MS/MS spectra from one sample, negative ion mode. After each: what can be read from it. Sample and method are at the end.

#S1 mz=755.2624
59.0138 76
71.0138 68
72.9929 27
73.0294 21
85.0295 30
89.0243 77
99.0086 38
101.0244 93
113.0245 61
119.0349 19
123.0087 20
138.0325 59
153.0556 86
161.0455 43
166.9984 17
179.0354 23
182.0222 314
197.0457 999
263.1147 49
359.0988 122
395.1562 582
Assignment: The ion is C31H47O21-. Confidence 0.94. Energy setting: 27.5.
Peak assignments: 59.0138 C2H3O2- | 71.0138 C3H3O2- | 89.0243 C3H5O3- | 101.0244 C4H5O3- | 113.0245 C5H5O3- | 153.0556 C8H9O3- | 161.0455 C6H9O5- | 182.0222 C8H6O5-• | 197.0457 C9H9O5- | 263.1147 C11H19O7- | 359.0988 C15H19O10- | 395.1562 C16H27O11-

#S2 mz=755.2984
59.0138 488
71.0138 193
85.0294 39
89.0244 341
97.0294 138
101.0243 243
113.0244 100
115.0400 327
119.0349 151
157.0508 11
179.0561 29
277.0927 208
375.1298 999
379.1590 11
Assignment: Best ion formula, uncertain: C32H51O20-. Confidence 0.78. Energy setting: 27.5.
Peak assignments: 59.0138 C2H3O2- | 71.0138 C3H3O2- | 89.0244 C3H5O3- | 97.0294 C5H5O2- | 101.0243 C4H5O3- | 113.0244 C5H5O3- | 115.0400 C5H7O3- | 119.0349 C4H7O4- | 277.0927 C11H17O8- | 375.1298 C16H23O10-

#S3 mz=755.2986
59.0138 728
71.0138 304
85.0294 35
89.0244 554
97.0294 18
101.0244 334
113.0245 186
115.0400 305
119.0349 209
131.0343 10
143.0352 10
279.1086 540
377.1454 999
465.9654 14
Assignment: Best ion formula, uncertain: C32H51O20-. Confidence 0.81. Energy setting: 27.5.
Peak assignments: 59.0138 C2H3O2- | 71.0138 C3H3O2- | 89.0244 C3H5O3- | 101.0244 C4H5O3- | 113.0245 C5H5O3- | 115.0400 C5H7O3- | 119.0349 C4H7O4- | 279.1086 C11H19O8- | 377.1454 C16H25O10-

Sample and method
Organism listed for the study: Coptis chinensis
Acquired on: Q Exactive
Data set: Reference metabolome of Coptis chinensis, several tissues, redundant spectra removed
